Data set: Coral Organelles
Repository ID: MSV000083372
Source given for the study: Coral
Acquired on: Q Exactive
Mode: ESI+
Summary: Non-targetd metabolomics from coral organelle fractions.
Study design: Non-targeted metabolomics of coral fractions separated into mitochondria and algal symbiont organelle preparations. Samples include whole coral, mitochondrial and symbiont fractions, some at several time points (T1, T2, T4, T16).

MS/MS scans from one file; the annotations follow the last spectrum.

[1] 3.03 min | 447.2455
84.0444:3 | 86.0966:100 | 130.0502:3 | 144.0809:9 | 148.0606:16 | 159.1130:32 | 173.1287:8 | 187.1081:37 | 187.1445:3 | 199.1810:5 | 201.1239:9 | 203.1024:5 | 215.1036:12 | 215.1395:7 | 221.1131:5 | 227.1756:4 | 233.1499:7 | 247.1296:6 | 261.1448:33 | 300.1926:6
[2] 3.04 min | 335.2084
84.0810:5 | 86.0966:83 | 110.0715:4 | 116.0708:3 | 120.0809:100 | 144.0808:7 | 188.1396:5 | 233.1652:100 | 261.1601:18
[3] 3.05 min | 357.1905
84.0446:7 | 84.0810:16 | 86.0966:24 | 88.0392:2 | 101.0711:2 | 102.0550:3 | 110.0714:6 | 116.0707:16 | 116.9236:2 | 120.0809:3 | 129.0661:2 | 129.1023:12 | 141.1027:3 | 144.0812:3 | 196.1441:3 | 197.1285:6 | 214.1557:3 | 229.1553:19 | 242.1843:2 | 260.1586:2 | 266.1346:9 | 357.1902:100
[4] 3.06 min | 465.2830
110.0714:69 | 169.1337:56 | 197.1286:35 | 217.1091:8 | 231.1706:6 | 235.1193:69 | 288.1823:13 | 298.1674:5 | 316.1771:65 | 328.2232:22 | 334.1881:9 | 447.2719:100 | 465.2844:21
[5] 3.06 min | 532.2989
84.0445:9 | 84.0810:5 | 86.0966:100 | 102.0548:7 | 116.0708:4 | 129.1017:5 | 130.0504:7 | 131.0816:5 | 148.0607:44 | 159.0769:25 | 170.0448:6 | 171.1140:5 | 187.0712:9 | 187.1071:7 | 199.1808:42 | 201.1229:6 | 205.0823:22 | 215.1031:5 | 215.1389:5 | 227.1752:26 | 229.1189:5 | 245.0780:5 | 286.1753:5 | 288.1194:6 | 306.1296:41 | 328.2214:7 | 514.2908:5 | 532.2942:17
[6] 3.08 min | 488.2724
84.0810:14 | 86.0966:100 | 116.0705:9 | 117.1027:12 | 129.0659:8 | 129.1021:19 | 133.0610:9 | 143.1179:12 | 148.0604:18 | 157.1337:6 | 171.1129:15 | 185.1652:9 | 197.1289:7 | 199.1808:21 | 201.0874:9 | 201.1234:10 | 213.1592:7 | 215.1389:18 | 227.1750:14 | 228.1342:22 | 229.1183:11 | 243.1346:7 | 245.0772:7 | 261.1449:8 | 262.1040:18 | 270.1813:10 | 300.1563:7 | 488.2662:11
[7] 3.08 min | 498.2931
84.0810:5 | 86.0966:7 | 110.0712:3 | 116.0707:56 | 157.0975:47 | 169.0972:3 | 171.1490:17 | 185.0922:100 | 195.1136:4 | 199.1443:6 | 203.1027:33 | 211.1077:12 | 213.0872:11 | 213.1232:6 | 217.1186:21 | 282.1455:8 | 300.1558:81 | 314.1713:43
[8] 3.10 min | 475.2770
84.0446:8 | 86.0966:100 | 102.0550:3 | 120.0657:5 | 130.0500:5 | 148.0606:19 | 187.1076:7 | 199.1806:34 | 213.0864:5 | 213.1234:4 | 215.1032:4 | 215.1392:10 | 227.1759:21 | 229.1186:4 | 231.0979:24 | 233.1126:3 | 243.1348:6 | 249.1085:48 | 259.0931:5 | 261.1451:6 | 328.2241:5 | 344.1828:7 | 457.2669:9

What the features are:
1 (447.2455): C19H35N4O8+; most likely C19H34N4O8 as [M+H]+. No structure assigned.
Peaks: m/z 300.1926 C14H26N3O4+; m/z 261.1448 C11H21N2O5+; m/z 247.1296 C10H19N2O5+; m/z 233.1499 C10H21N2O4+; m/z 221.1131 C8H17N2O5+; m/z 215.1395 C10H19N2O3+; m/z 215.1036 C9H15N2O4+; m/z 203.1024 C8H15N2O4+; m/z 201.1239 C9H17N2O3+; m/z 199.1810 C11H23N2O+; m/z 187.1081 C8H15N2O3+; m/z 173.1287 C8H17N2O2+; m/z 159.1130 C7H15N2O2+; m/z 148.0606 C5H10NO4+; m/z 144.0809 C10H10N+; m/z 86.0966 C5H12N+
2 (335.2084): C17H27N4O3+; most likely C17H26N4O3 as [M+H]+. No structure assigned. Likely class: Polypeptides. Estimated probability 1.00.
Peaks: m/z 261.1601 C15H21N2O2+ (C2H6N2O lost); m/z 233.1652 C14H21N2O+; m/z 188.1396 C8H18N3O2+; m/z 144.0808 C10H10N+; m/z 120.0809 C8H10N+; m/z 86.0966 C5H12N+; m/z 84.0810 C5H10N+
3 (357.1905): C17H26N4NaO3+; most likely C17H26N4O3 as [M+Na]+. No structure assigned. Likely class: Polypeptides. This ion alone may not settle the call. Estimated probability 0.93.
Peaks: m/z 357.1902 C17H26N4NaO3+ (precursor); m/z 229.1553 C11H21N2O3+; m/z 214.1557 C10H20N3O2+; m/z 197.1285 C10H17N2O2+; m/z 196.1441 C10H18N3O+; m/z 144.0812 C10H10N+; m/z 141.1027 C7H13N2O+; m/z 129.1023 C6H13N2O+; m/z 129.0661 C5H9N2O2+; m/z 120.0809 C8H10N+; m/z 116.0707 C5H10NO2+; m/z 110.0714 C5H8N3+; m/z 102.0550 C4H8NO2+; m/z 101.0711 C4H9N2O+; m/z 88.0392 C3H6NO2+; m/z 86.0966 C5H12N+; m/z 84.0810 C5H10N+; m/z 84.0446 C4H6NO+
4 (465.2830): C22H37N6O5+; most likely C22H36N6O5 as [M+H]+. No structure assigned. Likely class: Polypeptides. Estimated probability 0.96.
Peaks: m/z 465.2844 C22H37N6O5+ (precursor); m/z 447.2719 C22H35N6O4+ (H2O lost); m/z 334.1881 C16H24N5O3+; m/z 328.2232 C16H30N3O4+; m/z 316.1771 C16H22N5O2+; m/z 288.1823 C15H22N5O+; m/z 235.1193 C11H15N4O2+; m/z 231.1706 C11H23N2O3+; m/z 217.1091 C11H13N4O+; m/z 197.1286 C10H17N2O2+; m/z 169.1337 C9H17N2O+; m/z 110.0714 C5H8N3+
5 (532.2989): C23H42N5O9+; most likely C23H41N5O9 as [M+H]+. No structure assigned. Likely class: Polypeptides.
Peaks: m/z 532.2942 C23H42N5O9+ (precursor); m/z 306.1296 C11H20N3O7+; m/z 288.1194 C11H18N3O6+; m/z 245.0780 C9H13N2O6+; m/z 229.1189 C10H17N2O4+; m/z 227.1752 C12H23N2O2+; m/z 215.1389 C10H19N2O3+; m/z 215.1031 C9H15N2O4+; m/z 205.0823 C7H13N2O5+; m/z 201.1229 C9H17N2O3+; m/z 199.1808 C11H23N2O+; m/z 187.1071 C8H15N2O3+; m/z 187.0712 C7H11N2O4+; m/z 170.0448 C7H8NO4+; m/z 159.0769 C6H11N2O3+; m/z 148.0607 C5H10NO4+; m/z 131.0816 C5H11N2O2+; m/z 130.0504 C5H8NO3+; m/z 129.1017 C6H13N2O+; m/z 116.0708 C5H10NO2+; m/z 102.0548 C4H8NO2+; m/z 86.0966 C5H12N+; m/z 84.0810 C5H10N+; m/z 84.0445 C4H6NO+
6 (488.2724): C21H38N5O8+; most likely C21H37N5O8 as [M+H]+. No structure assigned.
Peaks: m/z 488.2662 C21H38N5O8+ (precursor); m/z 300.1563 C13H22N3O5+; m/z 270.1813 C13H24N3O3+; m/z 262.1040 C9H16N3O6+; m/z 261.1449 C11H21N2O5+; m/z 245.0772 C9H13N2O6+; m/z 243.1346 C11H19N2O4+; m/z 229.1183 C10H17N2O4+; m/z 228.1342 C10H18N3O3+; m/z 227.1750 C12H23N2O2+; m/z 215.1389 C10H19N2O3+; m/z 213.1592 C11H21N2O2+; m/z 201.1234 C9H17N2O3+; m/z 201.0874 C8H13N2O4+; m/z 199.1808 C11H23N2O+; m/z 197.1289 C10H17N2O2+; m/z 185.1652 C10H21N2O+; m/z 171.1129 C8H15N2O2+; m/z 157.1337 C8H17N2O+; m/z 148.0604 C5H10NO4+; m/z 143.1179 C7H15N2O+; m/z 133.0610 C4H9N2O3+; m/z 129.1021 C6H13N2O+; m/z 129.0659 C5H9N2O2+; m/z 117.1027 C5H13N2O+; m/z 116.0705 C5H10NO2+; m/z 86.0966 C5H12N+; m/z 84.0810 C5H10N+
7 (498.2931): C23H40N5O7+; most likely C23H39N5O7 as [M+H]+. No structure assigned. Likely class: Polypeptides. Estimated probability 0.97.
Peaks: m/z 314.1713 C14H24N3O5+; m/z 300.1558 C13H22N3O5+; m/z 282.1455 C13H20N3O4+; m/z 217.1186 C9H17N2O4+; m/z 213.1232 C10H17N2O3+; m/z 213.0872 C9H13N2O4+; m/z 211.1077 C10H15N2O3+; m/z 203.1027 C8H15N2O4+; m/z 199.1443 C10H19N2O2+; m/z 185.0922 C8H13N2O3+; m/z 171.1490 C9H19N2O+; m/z 157.0975 C7H13N2O2+; m/z 116.0707 C5H10NO2+; m/z 86.0966 C5H12N+; m/z 84.0810 C5H10N+
8 (475.2770): C21H39N4O8+; most likely C21H38N4O8 as [M+H]+. No structure assigned.
Peaks: m/z 457.2669 C21H37N4O7+ (H2O lost); m/z 344.1828 C15H26N3O6+; m/z 328.2241 C16H30N3O4+; m/z 261.1451 C11H21N2O5+; m/z 259.0931 C10H15N2O6+; m/z 249.1085 C9H17N2O6+; m/z 243.1348 C11H19N2O4+; m/z 231.0979 C9H15N2O5+; m/z 227.1759 C12H23N2O2+; m/z 215.1392 C10H19N2O3+; m/z 213.0864 C9H13N2O4+; m/z 199.1806 C11H23N2O+; m/z 187.1076 C8H15N2O3+; m/z 148.0606 C5H10NO4+; m/z 130.0500 C5H8NO3+; m/z 120.0657 C4H10NO3+; m/z 86.0966 C5H12N+; m/z 84.0446 C4H6NO+
Chance of each structure for C21H38N4O8 [M+H]+: CCC(C)C(N)C(=O)NC(CC(C)C)C(=O)NC(C(=O)NC(CCC(=O)O)C(=O)O)C(C)O, p=0.14; CCC(C)C(N)C(=O)NC(C(=O)NC(C(=O)NC(CCC(=O)O)C(=O)O)C(C)O)C(C)CC (in silico), p=0.08; CCC(C)C(NC(=O)C(N)CC(C)C)C(=O)NC(C(=O)NC(CCC(=O)O)C(=O)O)C(C)O (in silico), p=0.03; not listed, p=0.75
